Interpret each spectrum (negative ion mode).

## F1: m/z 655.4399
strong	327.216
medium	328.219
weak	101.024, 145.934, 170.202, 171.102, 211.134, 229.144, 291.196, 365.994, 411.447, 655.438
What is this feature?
Ion formula C36H63O10-; adduct and structure open. Likely class: Fatty Acyls. Estimated probability 1.00. tR 3.7 min. Collision energy 30.

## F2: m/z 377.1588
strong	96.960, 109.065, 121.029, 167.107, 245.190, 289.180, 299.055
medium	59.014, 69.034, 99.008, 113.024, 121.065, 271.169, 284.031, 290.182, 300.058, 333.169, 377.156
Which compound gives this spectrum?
Ion C20H25O7-, likely [M-H]- of C20H26O7; structure open. Estimated probability 0.97. tR 3.8 min. Collision energy 30.

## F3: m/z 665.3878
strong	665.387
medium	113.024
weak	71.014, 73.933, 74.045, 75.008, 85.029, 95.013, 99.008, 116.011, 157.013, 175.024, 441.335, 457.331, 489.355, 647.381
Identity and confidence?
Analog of Olean-12-en-28-oic acid, 3-(beta-D-glucopyranuronosyloxy)-23-hydroxy-, (3beta,5xi,9xi,18xi)- (CC1(C)CCC2(C(=O)O)CCC3(C)C(=CCC4C5(C)CCC(OC6OC(C(=O)O)C(O)C(O)C6O)C(C)(CO)C5CCC43C)C2C1); mass difference +18.0106, +H2O. (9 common, 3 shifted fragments) That gives C36H57O11-. The link is tentative. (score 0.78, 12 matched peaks). tR 3.8 min. Collision energy 30.

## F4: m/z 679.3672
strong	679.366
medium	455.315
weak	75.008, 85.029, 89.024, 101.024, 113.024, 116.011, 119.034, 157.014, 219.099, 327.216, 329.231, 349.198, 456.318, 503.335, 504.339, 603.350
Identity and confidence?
Ion C36H55O12-, likely [M-H]- of C36H56O12; structure open. Estimated probability 1.00. tR 3.8 min. Collision energy 30.

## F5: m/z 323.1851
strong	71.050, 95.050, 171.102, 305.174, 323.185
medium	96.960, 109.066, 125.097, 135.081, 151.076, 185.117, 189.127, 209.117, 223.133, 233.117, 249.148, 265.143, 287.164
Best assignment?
Ion formula C18H27O5-; adduct and structure open. Likely class: Fatty Acyls. Estimated probability 1.00. tR 3.8 min. Collision energy 30.

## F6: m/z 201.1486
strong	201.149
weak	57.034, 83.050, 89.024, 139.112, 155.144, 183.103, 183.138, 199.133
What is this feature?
Ion formula C11H21O3-; adduct and structure open. Likely class: Fatty Acyls. Estimated probability 0.99. tR 3.7 min. Collision energy 30.

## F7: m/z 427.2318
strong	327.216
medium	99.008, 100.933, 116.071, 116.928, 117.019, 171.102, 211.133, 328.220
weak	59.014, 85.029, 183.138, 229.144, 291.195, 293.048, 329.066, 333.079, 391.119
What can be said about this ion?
Ion formula C22H35O8-; adduct and structure open. Estimated probability 1.00. tR 3.8 min. Collision energy 30.

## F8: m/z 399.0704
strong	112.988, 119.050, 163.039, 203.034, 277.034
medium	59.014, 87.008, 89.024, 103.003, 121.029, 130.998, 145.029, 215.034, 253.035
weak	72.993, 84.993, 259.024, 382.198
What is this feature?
Ion C20H15O9-, likely [M-H]- of C20H16O9; structure open. Estimated probability 1.00. tR 3.8 min. Collision energy 30.

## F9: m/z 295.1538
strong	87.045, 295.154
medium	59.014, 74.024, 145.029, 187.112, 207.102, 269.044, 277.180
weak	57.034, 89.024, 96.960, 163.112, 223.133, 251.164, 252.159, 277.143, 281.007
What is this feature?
Ion formula C16H23O5-; adduct and structure open. Estimated probability 0.98. tR 3.8 min. Collision energy 30.

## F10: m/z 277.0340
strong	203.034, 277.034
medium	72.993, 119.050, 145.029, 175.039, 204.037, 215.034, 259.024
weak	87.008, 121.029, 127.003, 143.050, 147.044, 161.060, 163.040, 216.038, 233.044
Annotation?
Ion formula C13H9O7-; adduct and structure open. Possibly formed in the source. Estimated probability 1.00. tR 3.8 min. Collision energy 30.

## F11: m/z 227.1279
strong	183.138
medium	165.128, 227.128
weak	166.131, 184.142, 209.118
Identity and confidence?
Ion formula C12H19O4-; adduct and structure open. Likely class: Fatty Acyls. Estimated probability 1.00. tR 3.8 min. Collision energy 30.

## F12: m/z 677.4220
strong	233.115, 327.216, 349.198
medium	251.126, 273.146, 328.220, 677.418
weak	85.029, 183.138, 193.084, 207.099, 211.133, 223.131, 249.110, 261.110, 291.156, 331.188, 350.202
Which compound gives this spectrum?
Ion formula C36H62NaO10-; adduct and structure open. Another ion of the same compound would help confirm this. Estimated probability 0.95. tR 3.7 min. Collision energy 30.

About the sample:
Species: Medicago sativa (alfalfa silage)
Instrument: Thermo Orbitrap Exploris 120
Study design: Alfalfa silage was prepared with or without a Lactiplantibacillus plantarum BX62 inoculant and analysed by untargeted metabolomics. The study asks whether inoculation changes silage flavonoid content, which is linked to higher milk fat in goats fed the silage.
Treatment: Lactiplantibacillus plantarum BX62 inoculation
Method: negative mode
Material: alfalfa silage
This injection: factor: BX62 inoculation; sample source: BX62 Silage
Project: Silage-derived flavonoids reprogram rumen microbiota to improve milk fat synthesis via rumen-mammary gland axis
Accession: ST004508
